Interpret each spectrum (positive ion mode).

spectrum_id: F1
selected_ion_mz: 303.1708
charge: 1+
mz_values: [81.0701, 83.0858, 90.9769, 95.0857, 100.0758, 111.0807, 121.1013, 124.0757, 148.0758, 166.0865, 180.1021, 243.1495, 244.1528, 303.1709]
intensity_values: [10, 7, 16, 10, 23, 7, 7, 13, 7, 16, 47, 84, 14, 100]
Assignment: Likely formula C17H22N2O3 ([M+H]+, ion C17H23N2O3+). Confidence 0.79. RT 3.9 min.
Fragment ions: m/z 81.0701 C6H9+; m/z 83.0858 C6H11+; m/z 95.0857 C7H11+; m/z 100.0758 C5H10NO+; m/z 111.0807 C7H11O+; m/z 121.1013 C9H13+; m/z 124.0757 C7H10NO+; m/z 148.0758 C9H10NO+; m/z 166.0865 C9H12NO2+; m/z 180.1021 C10H14NO2+; m/z 243.1495 C15H19N2O+; m/z 303.1709 precursor

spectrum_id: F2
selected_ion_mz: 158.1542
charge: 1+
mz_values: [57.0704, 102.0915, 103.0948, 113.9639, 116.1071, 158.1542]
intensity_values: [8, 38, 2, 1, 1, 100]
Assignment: Likely formula C9H19NO ([M+H]+, ion C9H20NO+). Confidence 0.98. RT 4.0 min.
Fragment ions: m/z 57.0704 C4H9+; m/z 102.0915 C5H12NO+; m/z 158.1542 precursor

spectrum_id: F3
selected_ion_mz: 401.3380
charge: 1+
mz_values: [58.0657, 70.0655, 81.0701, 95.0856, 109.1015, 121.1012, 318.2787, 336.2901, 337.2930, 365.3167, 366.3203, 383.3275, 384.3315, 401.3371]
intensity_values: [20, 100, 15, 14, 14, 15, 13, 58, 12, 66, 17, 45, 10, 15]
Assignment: Likely formula C22H44N2O4 ([M+H]+, ion C22H45N2O4+). Confidence 0.95. RT 4.0 min.
Fragment ions: m/z 58.0657 C3H8N+; m/z 70.0655 C4H8N+; m/z 81.0701 C6H9+; m/z 95.0856 C7H11+; m/z 109.1015 C8H13+; m/z 121.1012 C9H13+; m/z 318.2787 C21H36NO+; m/z 336.2901 C21H38NO2+; m/z 365.3167 C22H41N2O2+; m/z 383.3275 C22H43N2O3+; m/z 401.3371 precursor

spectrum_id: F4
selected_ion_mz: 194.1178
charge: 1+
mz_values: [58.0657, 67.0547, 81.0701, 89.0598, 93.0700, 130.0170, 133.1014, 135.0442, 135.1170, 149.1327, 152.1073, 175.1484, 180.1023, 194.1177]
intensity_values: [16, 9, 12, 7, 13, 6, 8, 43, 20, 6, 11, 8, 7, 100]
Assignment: Ion formula C11H16NO2+; adduct and structure open. Confidence 0.96. RT 4.0 min.
Fragment ions: m/z 58.0657 C3H8N+; m/z 67.0547 C5H7+; m/z 81.0701 C6H9+; m/z 93.0700 C7H9+; m/z 133.1014 C10H13+; m/z 135.0442 C8H7O2+; m/z 135.1170 C10H15+; m/z 152.1073 C9H14NO+; m/z 180.1023 C10H14NO2+; m/z 194.1177 precursor
Ranked candidates for C11H16NO2 [M]+: (4-carboxyphenyl)methyl-trimethylazanium, C[N+](C)(C)Cc1ccc(C(=O)O)cc1 7%; (3-carboxyphenyl)methyl-trimethylazanium, C[N+](C)(C)Cc1cccc(C(=O)O)c1 3%; not listed 90%

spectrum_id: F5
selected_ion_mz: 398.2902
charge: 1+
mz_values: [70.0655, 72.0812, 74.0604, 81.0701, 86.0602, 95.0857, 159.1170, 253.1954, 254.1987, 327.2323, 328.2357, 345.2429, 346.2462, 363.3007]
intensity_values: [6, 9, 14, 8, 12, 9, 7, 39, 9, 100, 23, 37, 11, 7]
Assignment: Likely formula C22H36O5 ([M+NH4]+, ion C22H40NO5+). Class: Steroids and steroid derivatives. Confidence 0.97. RT 3.8 min.
Fragment ions: m/z 81.0701 C6H9+; m/z 95.0857 C7H11+; m/z 159.1170 C12H15+; m/z 253.1954 C19H25+; m/z 327.2323 C22H31O2+; m/z 345.2429 C22H33O3+
Ranked candidates for C22H36O5 [M+NH4]+: Bisnorcholic acid, CC(C(=O)O)C1CCC2C3C(O)CC4CC(O)CCC4(C)C3CC(O)C12C 19%; Dinoravicholic acid, CC(C(=O)O)C1C(O)CC2C3C(O)CC4CC(O)CCC4(C)C3CCC21C 5%; CC12CCC(O)CC1CC(O)C1C3CCC(CCCC(=O)O)C3C(O)CC12 5%; Dinorhyocholic acid, CC(C(=O)O)C1CCC2C3C(O)C(O)C4CC(O)CCC4(C)C3CCC12C 3%; CC(C(=O)O)C1CCC2C3CCC4CC(O)(O)CCC4(C)C3CC(O)C12C 3%; not listed 65%

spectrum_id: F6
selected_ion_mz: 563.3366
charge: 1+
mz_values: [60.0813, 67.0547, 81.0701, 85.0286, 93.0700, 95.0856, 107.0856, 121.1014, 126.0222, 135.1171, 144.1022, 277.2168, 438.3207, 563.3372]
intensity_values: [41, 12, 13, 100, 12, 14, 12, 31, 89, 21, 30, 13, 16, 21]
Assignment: Likely formula C27H50N2O8S ([M+H]+, ion C27H51N2O8S+). Confidence 0.95. RT 3.8 min.
Fragment ions: m/z 60.0813 C3H10N+; m/z 67.0547 C5H7+; m/z 81.0701 C6H9+; m/z 85.0286 C4H5O2+; m/z 93.0700 C7H9+; m/z 95.0856 C7H11+; m/z 107.0856 C8H11+; m/z 121.1014 C9H13+; m/z 126.0222 C2H8NO3S+; m/z 135.1171 C10H15+; m/z 144.1022 C7H14NO2+; m/z 277.2168 C18H29O2+; m/z 563.3372 precursor
Ranked candidates for C27H50N2O8S [M+H]+: C[N+](C)(C)CC(CC(=O)[O-])OC(=O)CCCCCCCC=CCCCCCCCC(=O)NCCS(=O)(=O)O (in silico) 19%; not listed 81%

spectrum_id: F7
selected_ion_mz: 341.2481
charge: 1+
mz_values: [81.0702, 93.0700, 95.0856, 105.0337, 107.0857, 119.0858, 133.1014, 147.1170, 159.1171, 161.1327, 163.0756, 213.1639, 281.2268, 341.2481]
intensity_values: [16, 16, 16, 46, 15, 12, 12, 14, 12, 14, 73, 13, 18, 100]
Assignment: Ion formula C23H33O2+; adduct and structure open. Class: Steroids and steroid derivatives. Confidence 1.00. RT 3.8 min.
Fragment ions: m/z 81.0702 C6H9+; m/z 93.0700 C7H9+; m/z 95.0856 C7H11+; m/z 105.0337 C7H5O+; m/z 107.0857 C8H11+; m/z 119.0858 C9H11+; m/z 133.1014 C10H13+; m/z 147.1170 C11H15+; m/z 159.1171 C12H15+; m/z 161.1327 C12H17+; m/z 163.0756 C10H11O2+; m/z 213.1639 C16H21+; m/z 281.2268 C21H29+; m/z 341.2481 precursor

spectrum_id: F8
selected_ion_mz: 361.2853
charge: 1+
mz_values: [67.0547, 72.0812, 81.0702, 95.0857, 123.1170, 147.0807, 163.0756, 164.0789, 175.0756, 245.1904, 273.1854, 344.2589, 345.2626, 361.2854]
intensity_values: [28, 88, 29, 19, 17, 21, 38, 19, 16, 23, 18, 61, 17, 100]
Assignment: Tentative composition C22H37N2O2+. Confidence 0.52. RT 3.8 min.
Fragment ions: m/z 67.0547 C5H7+; m/z 72.0812 C4H10N+; m/z 81.0702 C6H9+; m/z 95.0857 C7H11+; m/z 123.1170 C9H15+; m/z 147.0807 C10H11O+; m/z 163.0756 C10H11O2+; m/z 175.0756 C11H11O2+; m/z 245.1904 C17H25O+; m/z 273.1854 C18H25O2+; m/z 344.2589 C22H34NO2+; m/z 361.2854 precursor

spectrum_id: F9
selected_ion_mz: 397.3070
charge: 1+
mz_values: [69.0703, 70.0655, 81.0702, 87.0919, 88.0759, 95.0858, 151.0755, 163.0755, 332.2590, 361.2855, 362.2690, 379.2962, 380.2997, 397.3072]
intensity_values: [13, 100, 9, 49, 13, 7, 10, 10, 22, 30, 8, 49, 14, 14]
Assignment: Tentative composition C22H41N2O4+. Confidence 0.73. RT 3.9 min.
Fragment ions: m/z 69.0703 C5H9+; m/z 70.0655 C4H8N+; m/z 81.0702 C6H9+; m/z 87.0919 C4H11N2+; m/z 88.0759 C4H10NO+; m/z 95.0858 C7H11+; m/z 151.0755 C9H11O2+; m/z 163.0755 C10H11O2+; m/z 332.2590 C21H34NO2+; m/z 361.2855 C22H37N2O2+; m/z 362.2690 C22H36NO3+; m/z 379.2962 C22H39N2O3+; m/z 397.3072 precursor

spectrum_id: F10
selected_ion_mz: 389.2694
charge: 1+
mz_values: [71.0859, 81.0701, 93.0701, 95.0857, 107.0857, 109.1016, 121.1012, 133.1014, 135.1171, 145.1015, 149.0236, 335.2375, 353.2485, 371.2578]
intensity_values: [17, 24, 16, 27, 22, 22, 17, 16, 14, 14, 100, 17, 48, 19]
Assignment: Ion formula C24H37O4+; adduct and structure open. Confidence 1.00. RT 3.9 min.
Fragment ions: m/z 71.0859 C5H11+; m/z 81.0701 C6H9+; m/z 93.0701 C7H9+; m/z 95.0857 C7H11+; m/z 107.0857 C8H11+; m/z 109.1016 C8H13+; m/z 121.1012 C9H13+; m/z 133.1014 C10H13+; m/z 135.1171 C10H15+; m/z 145.1015 C11H13+; m/z 149.0236 C8H5O3+; m/z 335.2375 C24H31O+; m/z 353.2485 C24H33O2+; m/z 371.2578 C24H35O3+

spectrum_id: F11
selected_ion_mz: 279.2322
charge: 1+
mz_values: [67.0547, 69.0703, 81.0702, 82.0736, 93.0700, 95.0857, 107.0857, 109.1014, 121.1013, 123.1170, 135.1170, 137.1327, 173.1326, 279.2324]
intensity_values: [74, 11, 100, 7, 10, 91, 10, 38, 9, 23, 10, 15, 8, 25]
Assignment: Ion formula C18H31O2+; adduct and structure open. Class: Fatty Acyls. Confidence 1.00. RT 3.9 min.
Fragment ions: m/z 67.0547 C5H7+; m/z 69.0703 C5H9+; m/z 81.0702 C6H9+; m/z 93.0700 C7H9+; m/z 95.0857 C7H11+; m/z 107.0857 C8H11+; m/z 109.1014 C8H13+; m/z 121.1013 C9H13+; m/z 123.1170 C9H15+; m/z 135.1170 C10H15+; m/z 137.1327 C10H17+; m/z 279.2324 precursor

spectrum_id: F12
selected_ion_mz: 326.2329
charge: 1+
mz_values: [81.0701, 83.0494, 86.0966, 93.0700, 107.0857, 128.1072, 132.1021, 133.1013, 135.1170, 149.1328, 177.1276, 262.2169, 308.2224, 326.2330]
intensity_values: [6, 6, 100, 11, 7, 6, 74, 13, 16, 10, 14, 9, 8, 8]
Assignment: Likely formula C18H31NO4 ([M+H]+, ion C18H32NO4+). Class: Carboxylic acids and derivatives. Confidence 0.70. RT 3.8 min.
Fragment ions: m/z 81.0701 C6H9+; m/z 83.0494 C5H7O+; m/z 86.0966 C5H12N+; m/z 93.0700 C7H9+; m/z 107.0857 C8H11+; m/z 128.1072 C7H14NO+; m/z 132.1021 C6H14NO2+; m/z 133.1013 C10H13+; m/z 135.1170 C10H15+; m/z 149.1328 C11H17+; m/z 177.1276 C12H17O+; m/z 262.2169 C17H28NO+; m/z 308.2224 C18H30NO3+; m/z 326.2330 precursor
Ranked candidates for C18H31NO4 [M+H]+: N-<9,10-dihydrojasmonoyl>-(S)-isoleucine, CCCCCC1C(=O)CCC1CC(=O)NC(C(=O)O)C(C)CC 21%; not listed 79%

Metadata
Sample origin: Mus musculus
Instrument: Q Exactive
Material: feces
Method: C18 positive mode DDA Q Exactive
Project: Maternal Infant Mouse Antibiotics
